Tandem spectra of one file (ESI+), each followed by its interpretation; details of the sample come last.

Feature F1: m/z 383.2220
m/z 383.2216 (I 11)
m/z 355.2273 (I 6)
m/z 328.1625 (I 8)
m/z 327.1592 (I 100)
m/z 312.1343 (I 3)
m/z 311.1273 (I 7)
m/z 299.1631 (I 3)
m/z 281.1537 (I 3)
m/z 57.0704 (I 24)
Main product ions: 355.2273 C23H31O3+, 327.1592 C20H23O4+, 311.1273 C19H19O4+, 57.0704 C4H9+. Best ion formula, uncertain: C24H31O4+. Confidence 0.69. tR 318 s.

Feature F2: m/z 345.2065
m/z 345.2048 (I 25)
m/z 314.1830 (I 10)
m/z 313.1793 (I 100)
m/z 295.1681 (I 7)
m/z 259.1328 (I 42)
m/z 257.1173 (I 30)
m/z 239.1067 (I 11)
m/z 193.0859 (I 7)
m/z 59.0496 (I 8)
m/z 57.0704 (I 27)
Fragments: 313.1793 C20H25O3+, 259.1328 C16H19O3+, 257.1173 C16H17O3+, 57.0704 C4H9+. Ion formula C21H29O4+; adduct and structure open. Confidence 0.99. tR 317 s.

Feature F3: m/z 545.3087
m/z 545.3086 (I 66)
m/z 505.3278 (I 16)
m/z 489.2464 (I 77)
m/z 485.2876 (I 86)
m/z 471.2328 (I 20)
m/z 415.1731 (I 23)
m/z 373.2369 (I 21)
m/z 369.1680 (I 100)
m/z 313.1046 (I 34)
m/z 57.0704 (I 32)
Fragments: 489.2464 C25H38NaO8+, 485.2876 C27H42NaO6+, 369.1680 C20H26NaO5+. C29H46NaO8+; most likely C29H46O8 as [M+Na]+. No structure assigned. Confidence 0.96. tR 323 s.

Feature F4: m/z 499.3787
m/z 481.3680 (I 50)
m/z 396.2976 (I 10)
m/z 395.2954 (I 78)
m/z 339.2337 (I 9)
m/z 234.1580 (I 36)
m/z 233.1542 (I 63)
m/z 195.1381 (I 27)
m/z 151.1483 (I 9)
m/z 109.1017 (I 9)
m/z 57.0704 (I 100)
Assigned ions: 395.2954 C27H39O2+, 233.1542 C15H21O2+, 57.0704 C4H9+. Ion formula C32H51O4+; adduct and structure open. Confidence 0.97. tR 360 s.

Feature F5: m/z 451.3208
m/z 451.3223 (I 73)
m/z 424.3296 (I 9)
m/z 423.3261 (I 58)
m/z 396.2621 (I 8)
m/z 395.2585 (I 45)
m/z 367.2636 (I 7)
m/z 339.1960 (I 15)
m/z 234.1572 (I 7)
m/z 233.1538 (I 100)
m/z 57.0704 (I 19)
Peaks explained: 423.3261 C29H43O2+, 395.2585 C26H35O3+, 233.1538 C15H21O2+. C30H43O3+; most likely C30H42O3 as [M+H]+. No structure assigned. Confidence 0.92. tR 322 s.
Ranked candidates for C30H42O3 [M+H]+: CC(C)(C)C1=CC(=CC(=O)c2cc(C(C)(C)C)c(O)c(C(C)(C)C)c2)C=C(C(C)(C)C)C1=O (39%); CC(C)(C)c1cc2c(c(C(C)(C)C)c1)OC(=O)C2c1cc(C(C)(C)C)c(O)c(C(C)(C)C)c1 (6%); CC(C)(C)c1cc2c(c(C(C)(C)C)c1)OC1OC2Oc2c1cc(C(C)(C)C)cc2C(C)(C)C (6%); none of these (49%)

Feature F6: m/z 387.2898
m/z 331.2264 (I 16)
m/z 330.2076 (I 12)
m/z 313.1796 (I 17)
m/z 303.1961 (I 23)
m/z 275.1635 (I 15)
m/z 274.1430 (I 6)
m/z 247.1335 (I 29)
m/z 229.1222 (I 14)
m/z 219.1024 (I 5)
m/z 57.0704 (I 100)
Fragment formulas: 331.2264 C21H31O3+, 303.1961 C19H27O3+, 275.1635 C17H23O3+, 247.1335 C15H19O3+, 229.1222 C15H17O2+, 57.0704 C4H9+. Ion formula C25H39O3+; adduct and structure open. Confidence 0.96. tR 329 s.

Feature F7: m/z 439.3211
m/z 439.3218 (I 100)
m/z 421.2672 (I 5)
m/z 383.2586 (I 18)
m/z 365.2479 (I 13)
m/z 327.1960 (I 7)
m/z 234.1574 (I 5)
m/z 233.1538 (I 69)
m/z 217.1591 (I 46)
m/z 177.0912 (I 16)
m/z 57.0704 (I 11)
Peaks explained: 383.2586 C25H35O3+, 365.2479 C25H33O2+, 233.1538 C15H21O2+, 217.1591 C15H21O+, 177.0912 C11H13O2+, 57.0704 C4H9+. Ion formula C29H43O3+; adduct and structure open. Class: Benzene and substituted derivatives. May be an in-source fragment. Confidence 0.99. tR 339 s.

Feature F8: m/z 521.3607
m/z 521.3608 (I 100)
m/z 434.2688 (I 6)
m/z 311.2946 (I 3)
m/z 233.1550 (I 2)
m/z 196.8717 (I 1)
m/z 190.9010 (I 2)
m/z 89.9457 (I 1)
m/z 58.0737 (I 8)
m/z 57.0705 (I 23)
Ion formula C32H50NaO4+; adduct and structure open. Another ion of the same compound would help confirm this. Confidence 0.95. tR 360 s.

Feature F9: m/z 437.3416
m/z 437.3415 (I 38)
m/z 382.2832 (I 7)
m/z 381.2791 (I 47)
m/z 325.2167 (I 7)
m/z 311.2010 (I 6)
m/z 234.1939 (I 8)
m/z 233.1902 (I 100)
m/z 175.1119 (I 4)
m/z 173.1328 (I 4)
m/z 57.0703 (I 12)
Assigned ions: 381.2791 C26H37O2+, 233.1902 C16H25O+, 57.0703 C4H9+. Ion formula C30H45O2+; adduct and structure open. Confidence 0.98. tR 373 s.
Ranked candidates for C30H44O2 [M+H]+: COc1c(C(C)(C)C)cc(C=C2C=C(C(C)(C)C)C(=O)C(C(C)(C)C)=C2)cc1C(C)(C)C (17%); CC(C)(C)c1cc(C=Cc2cc(C(C)(C)C)c(O)c(C(C)(C)C)c2)cc(C(C)(C)C)c1O (10%); none of these (73%)

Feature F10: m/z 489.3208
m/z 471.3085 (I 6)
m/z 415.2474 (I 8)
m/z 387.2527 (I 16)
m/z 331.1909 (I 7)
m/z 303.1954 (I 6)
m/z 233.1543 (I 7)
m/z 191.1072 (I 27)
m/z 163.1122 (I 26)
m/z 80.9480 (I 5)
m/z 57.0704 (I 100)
Peaks explained: 387.2527 C24H35O4+, 191.1072 C12H15O2+, 163.1122 C11H15O+, 57.0704 C4H9+. Ion formula C29H45O6+; adduct and structure open. Confidence 0.95. tR 341 s.

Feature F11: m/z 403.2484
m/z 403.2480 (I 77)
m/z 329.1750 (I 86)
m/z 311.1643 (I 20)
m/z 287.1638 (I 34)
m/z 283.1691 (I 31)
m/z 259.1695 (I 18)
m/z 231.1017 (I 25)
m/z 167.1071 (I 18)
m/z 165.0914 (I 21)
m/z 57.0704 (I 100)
Assigned ions: 329.1750 C20H25O4+, 287.1638 C18H23O3+, 283.1691 C19H23O2+, 231.1017 C14H15O3+, 165.0914 C10H13O2+, 57.0704 C4H9+. Ion formula C24H35O5+; adduct and structure open. Confidence 1.00. tR 323 s.

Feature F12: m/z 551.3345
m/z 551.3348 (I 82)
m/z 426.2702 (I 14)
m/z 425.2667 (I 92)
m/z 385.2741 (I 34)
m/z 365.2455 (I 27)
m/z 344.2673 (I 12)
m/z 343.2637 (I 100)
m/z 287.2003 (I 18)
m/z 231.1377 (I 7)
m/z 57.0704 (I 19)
Fragment formulas: 385.2741 C25H37O3+, 365.2455 C23H34NaO2+, 343.2637 C23H35O2+. C32H48NaO6+; most likely C32H48O6 as [M+Na]+. No structure assigned. Confidence 0.96. tR 334 s.

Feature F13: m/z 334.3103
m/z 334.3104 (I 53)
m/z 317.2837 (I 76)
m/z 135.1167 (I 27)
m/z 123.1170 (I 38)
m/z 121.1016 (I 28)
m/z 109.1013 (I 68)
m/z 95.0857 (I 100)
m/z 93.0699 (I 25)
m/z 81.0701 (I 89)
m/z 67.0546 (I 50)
Main product ions: 317.2837 C22H37O+, 109.1013 C8H13+, 95.0857 C7H11+, 81.0701 C6H9+. Ion formula C22H40NO+; adduct and structure open. Class: Fatty Acyls. Confidence 1.00. tR 337 s.

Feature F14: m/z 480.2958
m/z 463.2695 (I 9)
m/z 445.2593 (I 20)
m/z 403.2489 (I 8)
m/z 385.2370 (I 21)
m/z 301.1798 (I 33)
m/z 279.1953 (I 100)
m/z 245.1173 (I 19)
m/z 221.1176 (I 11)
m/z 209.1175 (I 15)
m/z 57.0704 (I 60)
Assigned ions: 279.1953 C17H27O3+, 57.0704 C4H9+. C26H42NO7+; most likely C26H38O7 as [M+NH4]+. No structure assigned. Confidence 0.99. tR 322 s.

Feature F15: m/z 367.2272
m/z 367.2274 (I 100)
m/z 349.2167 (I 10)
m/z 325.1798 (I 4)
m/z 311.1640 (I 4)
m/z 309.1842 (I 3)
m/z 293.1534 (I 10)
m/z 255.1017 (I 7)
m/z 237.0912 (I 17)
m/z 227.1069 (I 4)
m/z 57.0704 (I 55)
Assigned ions: 237.0912 C16H13O2+, 57.0704 C4H9+. Ion formula C24H31O3+; adduct and structure open. Confidence 0.99. tR 338 s.

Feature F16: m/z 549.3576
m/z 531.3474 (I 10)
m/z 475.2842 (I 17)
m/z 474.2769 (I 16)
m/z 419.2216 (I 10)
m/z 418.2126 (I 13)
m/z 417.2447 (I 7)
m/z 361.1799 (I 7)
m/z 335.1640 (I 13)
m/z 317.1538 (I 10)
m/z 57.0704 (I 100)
Peaks explained: 475.2842 C31H39O4+, 335.1640 C22H23O3+, 57.0704 C4H9+. Best ion formula, uncertain: C35H49O5+. Confidence 0.64. tR 367 s.

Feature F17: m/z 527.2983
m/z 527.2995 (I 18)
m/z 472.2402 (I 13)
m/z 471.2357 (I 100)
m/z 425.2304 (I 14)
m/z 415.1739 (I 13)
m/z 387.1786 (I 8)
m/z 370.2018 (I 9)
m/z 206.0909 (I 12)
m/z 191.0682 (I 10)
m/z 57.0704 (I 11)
C29H44NaO7+; most likely C29H44O7 as [M+Na]+. No structure assigned. Confidence 0.91. tR 323 s.

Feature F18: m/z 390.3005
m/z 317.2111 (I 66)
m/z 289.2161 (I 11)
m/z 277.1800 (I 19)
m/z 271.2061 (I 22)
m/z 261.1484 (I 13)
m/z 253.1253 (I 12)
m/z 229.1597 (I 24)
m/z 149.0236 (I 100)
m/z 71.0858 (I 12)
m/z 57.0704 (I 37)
Main product ions: 317.2111 C20H29O3+, 229.1597 C16H21O+, 149.0236 C8H5O3+, 57.0704 C4H9+. Ion formula C24H40NO3+; adduct and structure open. Confidence 0.99. tR 331 s.

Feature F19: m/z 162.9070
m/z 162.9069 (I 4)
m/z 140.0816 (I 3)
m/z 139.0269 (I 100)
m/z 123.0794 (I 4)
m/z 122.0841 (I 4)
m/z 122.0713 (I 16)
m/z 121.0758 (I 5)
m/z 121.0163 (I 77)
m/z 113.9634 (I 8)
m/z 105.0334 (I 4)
Unassigned. tR 341 s.

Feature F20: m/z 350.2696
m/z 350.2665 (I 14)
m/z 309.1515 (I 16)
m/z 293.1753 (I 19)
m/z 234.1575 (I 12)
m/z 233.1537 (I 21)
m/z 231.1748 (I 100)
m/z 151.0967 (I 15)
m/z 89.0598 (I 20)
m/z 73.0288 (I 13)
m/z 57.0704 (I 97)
Main product ions: 233.1537 C15H21O2+, 231.1748 C16H23O+, 57.0704 C4H9+. C21H36NO3+; most likely C21H32O3 as [M+NH4]+. No structure assigned. Confidence 0.92. tR 316 s.

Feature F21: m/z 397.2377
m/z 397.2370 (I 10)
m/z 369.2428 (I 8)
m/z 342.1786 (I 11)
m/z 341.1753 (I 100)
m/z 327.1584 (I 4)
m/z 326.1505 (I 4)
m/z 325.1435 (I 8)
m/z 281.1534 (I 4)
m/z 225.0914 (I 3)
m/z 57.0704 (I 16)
Peaks explained: 341.1753 C21H25O4+, 325.1435 C20H21O4+, 57.0704 C4H9+. C25H33O4+; most likely C25H32O4 as [M+H]+. No structure assigned. Confidence 0.70. tR 321 s.

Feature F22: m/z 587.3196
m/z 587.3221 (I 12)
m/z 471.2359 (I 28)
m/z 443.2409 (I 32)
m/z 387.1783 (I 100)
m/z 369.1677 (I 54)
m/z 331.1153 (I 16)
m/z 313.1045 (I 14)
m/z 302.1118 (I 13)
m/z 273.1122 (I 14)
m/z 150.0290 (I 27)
Peaks explained: 471.2359 C25H36NaO7+, 387.1783 C20H28NaO6+, 369.1677 C20H26NaO5+, 331.1153 C16H20NaO6+. C31H48NaO9+; most likely C31H48O9 as [M+Na]+. No structure assigned. Confidence 0.97. tR 337 s.

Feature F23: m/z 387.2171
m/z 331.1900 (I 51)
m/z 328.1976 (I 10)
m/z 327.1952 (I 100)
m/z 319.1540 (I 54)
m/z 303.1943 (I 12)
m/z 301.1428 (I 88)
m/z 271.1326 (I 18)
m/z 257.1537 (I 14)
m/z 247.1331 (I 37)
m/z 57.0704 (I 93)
C23H31O5+; most likely C23H30O5 as [M+H]+. No structure assigned. Confidence 0.95. tR 318 s.

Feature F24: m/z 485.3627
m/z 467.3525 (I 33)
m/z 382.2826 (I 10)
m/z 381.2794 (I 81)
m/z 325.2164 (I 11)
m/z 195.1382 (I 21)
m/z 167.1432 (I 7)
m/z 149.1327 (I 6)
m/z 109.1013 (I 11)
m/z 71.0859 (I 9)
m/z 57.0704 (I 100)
Fragments: 467.3525 C31H47O3+, 381.2794 C26H37O2+, 325.2164 C22H29O2+, 195.1382 C12H19O2+, 109.1013 C8H13+, 57.0704 C4H9+. Ion formula C31H49O4+; adduct and structure open. Confidence 0.99. tR 354 s.

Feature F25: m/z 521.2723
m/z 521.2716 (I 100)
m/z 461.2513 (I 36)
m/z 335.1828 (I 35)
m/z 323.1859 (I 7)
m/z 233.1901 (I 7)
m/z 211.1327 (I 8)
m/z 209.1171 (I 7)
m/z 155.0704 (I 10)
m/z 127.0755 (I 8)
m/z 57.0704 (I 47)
Fragment formulas: 335.1828 C17H28NaO5+, 57.0704 C4H9+. C26H42NaO9+; most likely C26H42O9 as [M+Na]+. No structure assigned. Confidence 1.00. tR 314 s.

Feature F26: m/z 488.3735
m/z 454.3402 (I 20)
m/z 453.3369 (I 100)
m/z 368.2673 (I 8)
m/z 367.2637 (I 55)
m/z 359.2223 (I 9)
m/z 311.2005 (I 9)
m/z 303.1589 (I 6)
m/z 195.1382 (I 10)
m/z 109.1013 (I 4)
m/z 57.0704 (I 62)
Peaks explained: 453.3369 C30H45O3+, 195.1382 C12H19O2+, 57.0704 C4H9+. C30H50NO4+; most likely C30H46O4 as [M+NH4]+. No structure assigned. Confidence 0.92. tR 344 s.

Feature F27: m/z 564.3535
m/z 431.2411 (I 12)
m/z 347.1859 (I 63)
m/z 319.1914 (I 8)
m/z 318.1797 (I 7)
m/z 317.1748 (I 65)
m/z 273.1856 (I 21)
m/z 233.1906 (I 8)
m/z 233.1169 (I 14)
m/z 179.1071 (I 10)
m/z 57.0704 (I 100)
Peaks explained: 317.1748 C19H25O4+, 57.0704 C4H9+. C31H50NO8+; most likely C31H46O8 as [M+NH4]+. No structure assigned. Confidence 0.98. tR 331 s.

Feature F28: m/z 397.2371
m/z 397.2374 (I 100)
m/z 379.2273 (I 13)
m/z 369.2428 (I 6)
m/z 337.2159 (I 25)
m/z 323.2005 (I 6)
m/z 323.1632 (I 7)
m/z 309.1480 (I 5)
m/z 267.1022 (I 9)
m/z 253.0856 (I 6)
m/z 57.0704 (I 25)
Peaks explained: 337.2159 C23H29O2+, 57.0704 C4H9+. Ion formula C25H33O4+; adduct and structure open. Confidence 0.99. tR 344 s.

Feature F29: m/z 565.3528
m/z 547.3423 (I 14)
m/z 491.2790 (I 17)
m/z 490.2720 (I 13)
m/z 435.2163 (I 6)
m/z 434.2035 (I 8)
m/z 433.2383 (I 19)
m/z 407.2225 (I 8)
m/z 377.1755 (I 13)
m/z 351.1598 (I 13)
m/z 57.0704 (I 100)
Fragment formulas: 547.3423 C35H47O5+, 491.2790 C31H39O5+, 433.2383 C28H33O4+, 377.1755 C24H25O4+, 351.1598 C22H23O4+, 57.0704 C4H9+. Level 4: C35H49O6+. tR 355 s.

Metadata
Source given for the study: environmental samples
Mass spectrometer: Q Exactive
Study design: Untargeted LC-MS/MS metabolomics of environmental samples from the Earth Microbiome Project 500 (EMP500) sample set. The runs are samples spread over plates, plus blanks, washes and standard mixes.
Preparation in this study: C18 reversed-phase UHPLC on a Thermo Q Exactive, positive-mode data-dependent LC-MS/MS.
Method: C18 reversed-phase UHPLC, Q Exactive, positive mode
Data set: EMP 500 Metabolomics
